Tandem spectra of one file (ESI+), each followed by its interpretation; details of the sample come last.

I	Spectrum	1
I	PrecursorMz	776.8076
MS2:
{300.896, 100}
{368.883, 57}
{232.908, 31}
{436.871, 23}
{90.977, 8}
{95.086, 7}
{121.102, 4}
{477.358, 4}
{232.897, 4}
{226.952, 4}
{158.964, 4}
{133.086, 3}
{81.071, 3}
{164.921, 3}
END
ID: Unassigned. Eluted at 32.7 min. CE 27.5.

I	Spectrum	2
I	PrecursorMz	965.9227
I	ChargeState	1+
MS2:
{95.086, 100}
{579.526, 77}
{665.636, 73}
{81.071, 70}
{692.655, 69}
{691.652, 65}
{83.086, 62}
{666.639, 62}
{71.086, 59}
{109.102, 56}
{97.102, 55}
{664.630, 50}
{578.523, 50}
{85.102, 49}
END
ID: The ion is C60H121N2O6+. Another ion of the same compound would help confirm this. Eluted at 25.6 min. CE 27.5.
Assigned peaks: 71.086 C5H11+; 81.071 C6H9+; 83.086 C6H11+; 85.102 C6H13+; 95.086 C7H11+; 97.102 C7H13+; 109.102 C8H13+

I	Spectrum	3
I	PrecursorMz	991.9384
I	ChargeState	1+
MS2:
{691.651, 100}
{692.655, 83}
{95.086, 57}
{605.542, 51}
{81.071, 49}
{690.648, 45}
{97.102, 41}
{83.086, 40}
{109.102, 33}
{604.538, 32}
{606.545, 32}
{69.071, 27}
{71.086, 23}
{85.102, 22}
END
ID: The ion is C62H123N2O6+. Another ion of the same compound would help confirm this. Eluted at 25.3 min. CE 27.5.
Assigned peaks: 69.071 C5H9+; 71.086 C5H11+; 81.071 C6H9+; 83.086 C6H11+; 85.102 C6H13+; 95.086 C7H11+; 97.102 C7H13+; 109.102 C8H13+; 605.542 C38H71NO4+•

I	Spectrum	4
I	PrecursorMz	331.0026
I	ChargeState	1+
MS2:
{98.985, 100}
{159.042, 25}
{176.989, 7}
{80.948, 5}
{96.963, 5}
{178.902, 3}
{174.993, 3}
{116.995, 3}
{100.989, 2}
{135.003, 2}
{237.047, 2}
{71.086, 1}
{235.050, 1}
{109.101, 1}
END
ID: Not annotated. Eluted at 30.2 min. CE 27.5.

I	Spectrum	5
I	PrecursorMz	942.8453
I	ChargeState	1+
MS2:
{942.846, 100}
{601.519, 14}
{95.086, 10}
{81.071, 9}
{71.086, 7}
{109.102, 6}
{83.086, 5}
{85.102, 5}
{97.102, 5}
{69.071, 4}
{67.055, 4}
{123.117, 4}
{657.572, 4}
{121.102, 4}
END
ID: The ion is C58H113NNaO6+. Another ion of the same compound would help confirm this. Eluted at 24.7 min. CE 27.5.
Assigned peaks: 67.055 C5H7+; 69.071 C5H9+; 71.086 C5H11+; 81.071 C6H9+; 83.086 C6H11+; 85.102 C6H13+; 95.086 C7H11+; 97.102 C7H13+; 109.102 C8H13+; 601.519 C37H70NaO4+; 942.846 C58H113NNaO6+ precursor

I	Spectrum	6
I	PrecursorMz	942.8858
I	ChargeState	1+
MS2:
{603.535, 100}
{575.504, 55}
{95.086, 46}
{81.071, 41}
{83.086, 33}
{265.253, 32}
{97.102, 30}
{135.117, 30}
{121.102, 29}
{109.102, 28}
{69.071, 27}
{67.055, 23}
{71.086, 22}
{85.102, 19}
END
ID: The ion is C61H116NO5+. Another ion of the same compound would help confirm this. Eluted at 24.3 min. CE 27.5.
Assigned peaks: 67.055 C5H7+; 69.071 C5H9+; 71.086 C5H11+; 81.071 C6H9+; 83.086 C6H11+; 85.102 C6H13+; 95.086 C7H11+; 97.102 C7H13+; 109.102 C8H13+; 265.253 C18H33O+; 575.504 C37H67O4+; 603.535 C39H71O4+

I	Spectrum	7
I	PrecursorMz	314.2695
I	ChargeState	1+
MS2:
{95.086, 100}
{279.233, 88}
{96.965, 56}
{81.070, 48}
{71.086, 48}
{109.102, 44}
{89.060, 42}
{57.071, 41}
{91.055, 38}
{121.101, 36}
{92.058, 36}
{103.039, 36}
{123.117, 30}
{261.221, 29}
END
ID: Lipid FA 18:2;O (C18H32O3, [M+NH4]+); chains and positions are not fixed. Eluted at 33.4 min. CE 27.5.
Assigned peaks: 57.071 C4H9+; 71.086 C5H11+; 81.070 C6H9+; 91.055 C7H7+; 95.086 C7H11+; 103.039 C4H7O3+; 109.102 C8H13+; 279.233 C18H31O2+ loss of H2O + NH3

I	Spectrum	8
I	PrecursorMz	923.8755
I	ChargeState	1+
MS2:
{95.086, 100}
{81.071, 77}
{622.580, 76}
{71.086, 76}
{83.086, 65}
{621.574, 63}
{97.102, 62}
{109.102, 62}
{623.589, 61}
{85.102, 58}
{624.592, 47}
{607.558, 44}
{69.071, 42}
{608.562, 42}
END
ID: The ion is C57H115N2O6+. Another ion of the same compound would help confirm this. Eluted at 24.3 min. CE 27.5.
Assigned peaks: 69.071 C5H9+; 71.086 C5H11+; 81.071 C6H9+; 83.086 C6H11+; 85.102 C6H13+; 95.086 C7H11+; 97.102 C7H13+; 109.102 C8H13+; 608.562 C38H74NO4+; 622.580 C39H76NO4+

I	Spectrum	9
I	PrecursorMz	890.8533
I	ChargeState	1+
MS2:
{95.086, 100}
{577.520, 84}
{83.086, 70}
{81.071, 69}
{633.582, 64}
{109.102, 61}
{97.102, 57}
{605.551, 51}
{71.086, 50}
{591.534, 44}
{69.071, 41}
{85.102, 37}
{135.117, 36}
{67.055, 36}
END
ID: The ion is C57H112NO5+. Another ion of the same compound would help confirm this. Eluted at 24.9 min. CE 27.5.
Assigned peaks: 67.055 C5H7+; 69.071 C5H9+; 71.086 C5H11+; 81.071 C6H9+; 83.086 C6H11+; 85.102 C6H13+; 95.086 C7H11+; 97.102 C7H13+; 109.102 C8H13+; 577.520 C37H69O4+; 633.582 C41H77O4+

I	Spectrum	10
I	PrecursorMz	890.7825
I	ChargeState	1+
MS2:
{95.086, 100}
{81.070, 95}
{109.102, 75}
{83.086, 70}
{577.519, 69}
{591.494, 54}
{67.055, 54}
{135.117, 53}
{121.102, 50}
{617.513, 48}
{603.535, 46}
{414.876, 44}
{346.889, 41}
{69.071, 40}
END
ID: Ion formula probably C55H104NO7+. Eluted at 32.9 min. CE 27.5.
Assigned peaks: 67.055 C5H7+; 69.071 C5H9+; 81.070 C6H9+; 83.086 C6H11+; 95.086 C7H11+; 109.102 C8H13+; 603.535 C39H71O4+

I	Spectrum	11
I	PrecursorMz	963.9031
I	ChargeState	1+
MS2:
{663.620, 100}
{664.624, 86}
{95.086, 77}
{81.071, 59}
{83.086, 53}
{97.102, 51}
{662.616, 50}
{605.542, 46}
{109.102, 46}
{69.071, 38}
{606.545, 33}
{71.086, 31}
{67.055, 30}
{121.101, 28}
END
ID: The ion is C60H119N2O6+. Another ion of the same compound would help confirm this. Eluted at 24.5 min. CE 27.5.
Assigned peaks: 67.055 C5H7+; 69.071 C5H9+; 71.086 C5H11+; 81.071 C6H9+; 83.086 C6H11+; 95.086 C7H11+; 97.102 C7H13+; 109.102 C8H13+; 605.542 C38H71NO4+•

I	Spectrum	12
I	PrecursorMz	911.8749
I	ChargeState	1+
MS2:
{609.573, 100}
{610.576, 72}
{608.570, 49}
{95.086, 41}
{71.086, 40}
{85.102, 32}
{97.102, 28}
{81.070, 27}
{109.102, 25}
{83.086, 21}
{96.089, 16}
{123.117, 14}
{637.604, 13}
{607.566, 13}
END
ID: The ion is C56H115N2O6+. Another ion of the same compound would help confirm this. Eluted at 25.2 min. CE 27.5.
Assigned peaks: 71.086 C5H11+; 81.070 C6H9+; 83.086 C6H11+; 85.102 C6H13+; 95.086 C7H11+; 97.102 C7H13+; 109.102 C8H13+

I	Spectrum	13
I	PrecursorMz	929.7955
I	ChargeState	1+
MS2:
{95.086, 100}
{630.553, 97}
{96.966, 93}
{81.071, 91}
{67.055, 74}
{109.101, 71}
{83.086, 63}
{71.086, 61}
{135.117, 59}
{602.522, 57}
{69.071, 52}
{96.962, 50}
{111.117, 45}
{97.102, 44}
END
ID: Ion formula probably C57H110KO6+. Eluted at 25.2 min. CE 27.5.
Assigned peaks: 67.055 C5H7+; 69.071 C5H9+; 71.086 C5H11+; 81.071 C6H9+; 83.086 C6H11+; 95.086 C7H11+; 97.102 C7H13+; 109.101 C8H13+; 111.117 C8H15+

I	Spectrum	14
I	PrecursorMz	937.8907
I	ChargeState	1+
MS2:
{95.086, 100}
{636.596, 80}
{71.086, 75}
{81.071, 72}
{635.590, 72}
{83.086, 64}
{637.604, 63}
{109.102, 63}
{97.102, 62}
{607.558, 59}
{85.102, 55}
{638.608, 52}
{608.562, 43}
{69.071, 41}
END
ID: The ion is C58H117N2O6+. Another ion of the same compound would help confirm this. Eluted at 24.8 min. CE 27.5.
Assigned peaks: 69.071 C5H9+; 71.086 C5H11+; 81.071 C6H9+; 83.086 C6H11+; 85.102 C6H13+; 95.086 C7H11+; 97.102 C7H13+; 109.102 C8H13+; 608.562 C38H74NO4+; 636.596 C40H78NO4+

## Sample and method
Source: Homo sapiens
Acquired on: Thermo Q Exactive Orbitrap
Material: adipose tissue
Clinical group: healthy
Extract: hexane phase (neutral lipids)
This injection: extraction phase: HEX; chromatography: Reversed phase; Thermo Accucore C18 (150 x 2.1mm,2.6um); sample source: Gluteal WAT
Data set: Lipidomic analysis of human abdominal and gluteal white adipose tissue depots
